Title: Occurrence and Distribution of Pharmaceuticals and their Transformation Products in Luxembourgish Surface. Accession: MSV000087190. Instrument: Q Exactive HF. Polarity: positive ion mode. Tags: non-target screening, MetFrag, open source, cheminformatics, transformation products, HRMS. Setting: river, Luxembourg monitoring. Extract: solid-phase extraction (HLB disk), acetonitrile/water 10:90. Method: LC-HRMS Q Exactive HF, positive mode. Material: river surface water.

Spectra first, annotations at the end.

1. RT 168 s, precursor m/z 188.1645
50.9028 1
58.0654 11 C3H8N+
95.0858 1 C7H11+ loss of C3H11NO2
97.0651 1 C6H9O+ loss of C4H13NO
98.0967 1 C6H12N+ loss of C4H10O2
116.9665 1
117.9663 1
130.9819 1
131.9819 1
144.0015 1
144.9977 1
145.9969 3
146.0228 1
153.1278 1 C10H17O+ loss of H2O + NH3
155.9749 1
155.9824 1
160.0761 1
160.1203 1
170.1543 13 C10H20NO+ loss of H2O
173.0839 3
173.9934 5
188.1648 100 C10H22NO2+ (precursor)
2. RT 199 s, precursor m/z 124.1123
55.0545 1 C4H7+ loss of C4H7N
67.0544 1 C5H7+ loss of C3H7N
68.0497 2 C4H6N+ loss of C4H8
79.0544 2 C6H7+ loss of C2H7N
80.0496 1 C5H6N+ loss of C3H8
81.0700 1 C6H9+ loss of C2H5N
82.0653 3 C5H8N+ loss of C3H6
82.0735 1
83.0857 2 C6H11+ loss of C2H3N
91.0543 1
95.0731 1
96.0445 2
96.0810 5 C6H10N+ loss of C2H4
105.0699 1
107.0857 15 C8H11+ loss of NH3
109.0525 1
109.0889 3
122.0967 4
124.1123 100 C8H14N+ (precursor)
3. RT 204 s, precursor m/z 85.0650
55.0545 3
56.9651 17
57.0338 3
57.0702 5 C4H9+ loss of CO
65.0388 20
67.0544 100 C5H7+ loss of H2O
71.9520 2
85.0650 45 C5H9O+ (precursor)
4. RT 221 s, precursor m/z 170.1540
58.0654 5 C3H8N+
72.0809 49 C4H10N+ loss of C6H10O
92.0497 7
93.0576 5
98.0966 3
110.0966 3
112.0759 4 C6H10NO+ loss of C4H10
112.1122 100 C7H14N+ loss of C3H6O
125.0154 4
146.9945 2
152.1072 5
159.0135 2
170.1541 96 C10H20NO+ (precursor)
5. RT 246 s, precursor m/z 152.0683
57.0338 14 C3H5O+ loss of C3H6NNaO
68.9948 3 CH2NaO2+ loss of C5H9N
75.0241 1
82.0288 1 C4H4NO+ loss of C2H7NaO
90.9479 1
96.0057 1 C2H3NNaO2+ loss of C4H8
102.0352 2
104.0309 1
104.9635 2
105.9639 2
107.0856 1
110.0604 1 C6H8NO+ loss of H3NaO
110.0967 1
112.0559 1
120.0201 1
122.9741 1
123.9743 1
124.0371 19 C4H7NNaO2+ loss of C2H4
124.1123 18
132.0258 7
132.0622 8
134.0605 1
134.0966 1
135.0415 1
150.0363 1
150.0729 1
152.0685 100 C6H11NNaO2+ (precursor)
6. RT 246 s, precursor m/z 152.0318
57.0338 38 C3H5O+ loss of C2H2NNaO2
68.9948 9 CH2NaO2+ loss of C4H5NO
75.0241 1
82.0288 2
90.9478 2
102.0351 3
104.0308 2
104.9635 4
105.9638 4
110.0604 2
112.0559 2
122.9740 2
124.0370 53 C4H7NNaO2+ loss of CO
124.0761 2
124.1122 37
132.0257 19
132.0621 20
134.0600 1
134.0964 3
135.0420 1
150.0364 3
150.0728 2
152.0320 100 C5H7NNaO3+ (precursor)
7. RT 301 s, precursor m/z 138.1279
58.0654 1
69.0449 1
79.0544 1
81.0701 1 C6H9+ loss of C3H7N
82.0654 2 C5H8N+ loss of C4H8
83.0605 1
93.0701 4 C7H9+ loss of C2H7N
96.0809 3 C6H10N+ loss of C3H6
105.0701 1
110.0602 1
110.0966 1
111.0555 20
121.1014 30 C9H13+ loss of NH3
123.0806 1
138.1279 100 C9H16N+ (precursor)
8. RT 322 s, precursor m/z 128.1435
55.0545 13 C4H7+ loss of C4H11N
58.0289 1
69.0335 2
82.0652 3
83.0253 1
83.0857 41 C6H11+ loss of C2H7N
100.0758 2
110.0602 2
128.1436 100 C8H18N+ (precursor)
9. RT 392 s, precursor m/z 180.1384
67.0544 3
122.0966 20 C8H12N+ loss of C3H6O
162.1279 100 C11H16N+ loss of H2O
180.1385 59 C11H18NO+ (precursor)
10. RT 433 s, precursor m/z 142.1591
55.0546 2 C4H7+ loss of C5H13N
57.0451 1
58.0654 15 C3H8N+ loss of C6H12
69.0701 1 C5H9+ loss of C4H11N
72.0808 1 C4H10N+ loss of C5H10
83.0856 1 C6H11+ loss of C3H9N
96.0809 1
97.1014 2 C7H13+ loss of C2H7N
124.0757 1
142.1593 100 C9H20N+ (precursor)
11. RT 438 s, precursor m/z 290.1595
69.0337 9 C4H5O+
110.0602 5 C6H8NO+
126.0916 6 C7H12NO+
128.0709 17 C6H10NO2+
142.0866 4
143.0706 31 C7H11O3+
144.1023 7 C7H14NO2+
160.0970 10 C7H14NO3+
168.1019 2
186.1128 17 C9H16NO3+
204.1235 14 C9H18NO4+ loss of C4H6O2
212.1283 9 C11H18NO3+ loss of C2H6O3
221.8946 2
230.1390 100 C11H20NO4+ loss of C2H4O2
230.9068 4
272.1493 11 C13H22NO5+ loss of H2O
290.1601 46 C13H24NO6+ (precursor)
12. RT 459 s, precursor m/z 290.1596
69.0337 8 C4H5O+
110.0602 5 C6H8NO+
126.0915 4 C7H12NO+
128.0708 16 C6H10NO2+
142.0865 4
143.0706 32 C7H11O3+
144.1023 7 C7H14NO2+
160.0969 10 C7H14NO3+
168.1021 2
186.1127 20 C9H16NO3+
203.8834 3
204.1233 14 C9H18NO4+ loss of C4H6O2
212.1284 10 C11H18NO3+ loss of C2H6O3
221.8938 2
230.1390 100 C11H20NO4+ loss of C2H4O2
230.9063 2
233.8942 3
272.1494 13 C13H22NO5+ loss of H2O
290.1601 47 C13H24NO6+ (precursor)
13. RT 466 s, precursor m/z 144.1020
58.0654 26 C3H8N+ loss of C4H6O2
69.0338 100 C4H5O+ loss of C3H9NO
73.9837 14
84.0810 23 C5H10N+ loss of C2H4O2
88.0758 31 C4H10NO+ loss of C3H4O
102.0913 15 C5H12NO+ loss of C2H2O
112.0760 15 C6H10NO+ loss of CH4O
118.9545 16
122.1202 16
123.1008 15
126.0916 63 C7H12NO+ loss of H2O
129.0656 37
129.9859 90
144.1022 67 C7H14NO2+ (precursor)
14. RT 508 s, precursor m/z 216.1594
69.0336 6 C4H5O+
86.0965 24 C5H12N+
112.1122 34 C7H14N+
130.1228 42 C7H16NO+ loss of C4H6O2
133.0646 1
143.0705 16 C7H11O3+ loss of C4H11N
198.1491 4 C11H20NO2+ loss of H2O
216.1596 100 C11H22NO3+ (precursor)
15. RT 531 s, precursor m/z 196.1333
124.0369 3
132.0621 2
149.9614 3
152.0684 5
178.1229 100 C11H16NO+ loss of H2O
196.1334 25 C11H18NO2+ (precursor)
16. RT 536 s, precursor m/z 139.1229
69.0336 4
79.0543 2
83.0492 2
93.0701 5 C7H9+ loss of CH6N2
97.0650 4
98.0966 84 C6H12N+ loss of C2H3N
111.0806 2
112.0758 3
121.0398 3
121.0647 2
122.0965 16 C8H12N+ loss of NH3
139.1231 100 C8H15N2+ (precursor)
17. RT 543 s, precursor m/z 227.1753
55.0181 2 C3H3O+
69.0337 2 C4H5O+
69.0700 1 C5H9+
83.0857 1 C6H11+
90.9768 1
95.0859 1 C7H11+
96.0809 9 C6H10N+
97.0650 1 C6H9O+
100.1121 1 C6H14N+
113.1073 1 C6H13N2+
114.0915 7 C6H12NO+
141.0701 1
143.0859 1
144.9973 1
156.9977 1
157.1016 2
167.0855 1
169.0651 1
171.0804 2
171.1172 3
181.1016 3
185.0962 5
199.1120 10
201.0238 1
209.0963 3
209.1651 18 C12H21N2O+ loss of H2O
212.9515 1
227.1756 100 C12H23N2O2+ (precursor)
18. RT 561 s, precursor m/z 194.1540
58.0654 2
59.0494 1
124.0507 3
135.0443 4
136.1123 37 C9H14N+ loss of C3H6O
166.1230 2
176.1074 2
176.1436 67 C12H18N+ loss of H2O
194.1542 100 C12H20NO+ (precursor)
19. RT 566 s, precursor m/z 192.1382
53.9005 1
60.9101 1
62.0287 1
83.0492 4 C5H7O+
105.0338 3 C7H5O+ loss of C5H13N
119.0494 19 C8H7O+ loss of C4H11N
121.1009 1 C9H13+ loss of C3H5NO
133.0648 2 C9H9O+ loss of C3H9N
136.0762 2 C8H10NO+ loss of C4H8
145.9670 2
150.0548 1
150.0670 1
150.0918 1 C9H12NO+ loss of C3H6
160.0507 2
163.9775 2
164.1071 1 C10H14NO+ loss of C2H4
174.0552 1
174.0915 2
174.1488 1
175.0758 1
175.1120 3 C12H15O+ loss of NH3
177.1148 1
192.1386 100 C12H18NO+ (precursor)
20. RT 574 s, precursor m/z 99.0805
50.0172 3
53.0389 23 C4H5+ loss of C2H6O
56.0497 4
57.0337 15 C3H5O+ loss of C3H6
59.0495 3
61.9285 3
65.0388 4 C5H5+ loss of CH6O
71.0493 29 C4H7O+ loss of C2H4
79.0544 95
81.0701 100 C6H9+ loss of H2O
99.0807 88 C6H11O+ (precursor)
21. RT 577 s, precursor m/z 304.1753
69.0336 3
124.0759 3
126.0917 3
142.0866 7 C7H12NO2+
143.0705 18 C7H11O3+
144.1022 4 C7H14NO2+
174.1127 4
200.1284 9 C10H18NO3+
212.1285 8 C11H18NO3+ loss of C3H8O3
218.1391 3
230.1390 100 C11H20NO4+ loss of C3H6O2
286.1652 7 C14H24NO5+ loss of H2O
304.1759 24 C14H26NO6+ (precursor)
22. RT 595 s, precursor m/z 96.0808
53.0389 1 C4H5+ loss of C2H5N
55.0545 2 C4H7+ loss of C2H3N
67.0545 1
68.0497 4 C4H6N+ loss of C2H4
68.0578 1
69.0700 5 C5H9+ loss of HCN
79.0544 35 C6H7+ loss of NH3
80.0496 1
81.0574 7
94.0652 2
96.0809 100 C6H10N+ (precursor)

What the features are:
1 (188.1645): Ion formula C10H22NO2+; adduct and structure open.
2 (124.1123): Ion formula C8H14N+; adduct and structure open.
3 (85.0650): C5H9O+; most likely C5H8O as [M+H]+. No structure assigned.
Structure candidates for C5H8O [M+H]+, most likely first: Cyclopentanone, O=C1CCCC1 (0.33); none of these (0.67)
4 (170.1540): C10H20NO+; most likely C10H19NO as [M+H]+. No structure assigned. (p = 0.93)
5 (152.0683): Ion formula C6H11NNaO2+; adduct and structure open. Another ion of the same compound would help confirm this. (p = 0.96)
6 (152.0318): Ion formula C5H7NNaO3+; adduct and structure open. Another ion of the same compound would help confirm this.
7 (138.1279): Ion formula C9H16N+; adduct and structure open. (p = 1.00)
8 (128.1435): Ion formula C8H18N+; adduct and structure open. Likely class: Organonitrogen compounds. (p = 1.00)
9 (180.1384): Ion formula C11H18NO+; adduct and structure open.
10 (142.1591): Ion formula C9H20N+; adduct and structure open.
11 (290.1595): C13H24NO6+; most likely C13H23NO6 as [M+H]+. No structure assigned. (p = 0.92)
12 (290.1596): C13H24NO6+; most likely C13H23NO6 as [M+H]+. No structure assigned.
13 (144.1020): Ion formula C7H14NO2+; adduct and structure open.
14 (216.1594): C11H22NO3+; most likely C11H21NO3 as [M+H]+. No structure assigned. (p = 0.99).
Structure candidates for C11H21NO3 [M+H]+, most likely first: [3-(butylamino)-2-hydroxypropyl] 2-methylprop-2-enoate, C=C(C)C(=O)OCC(O)CNCCCC (0.14); [3-(diethylamino)-2-hydroxypropyl] 2-methylprop-2-enoate, C=C(C)C(=O)OCC(O)CN(CC)CC (0.04); none of these (0.82)
15 (196.1333): Ion formula C11H18NO2+; adduct and structure open.
16 (139.1229): Ion formula C8H15N2+; adduct and structure open.
17 (227.1753): Ion formula C12H23N2O2+; adduct and structure open.
18 (194.1540): C12H20NO+; most likely C12H19NO as [M+H]+. No structure assigned. (p = 0.93).
Structure candidates for C12H19NO [M+H]+, most likely first: Etafedrine, CCN(C)C(C)C(O)c1ccccc1 (0.29); 2-(methylamino)-1-(4-propan-2-ylphenyl)ethanol, CNCC(O)c1ccc(C(C)C)cc1 (0.06); 2-(butylamino)-1-phenylethanol, CCCCNCC(O)c1ccccc1 (0.03); none of these (0.62)
19 (192.1382): Ion formula C12H18NO+; adduct and structure open. (p = 0.99)
20 (99.0805): C6H11O+; most likely C6H10O as [M+H]+. No structure assigned. (p = 0.99).
Structure candidates for C6H10O [M+H]+, most likely first: Methylpentynol, C#CC(C)(O)CC (0.17); Cyclohexanone, O=C1CCCCC1 (0.06); 1-cyclobutylethanone, CC(=O)C1CCC1 (0.05); none of these (0.72)
21 (304.1753): C14H26NO6+; most likely C14H25NO6 as [M+H]+. No structure assigned. Likely class: Carboxylic acids and derivatives.
22 (96.0808): Ion formula C6H10N+; adduct and structure open. (p = 1.00)
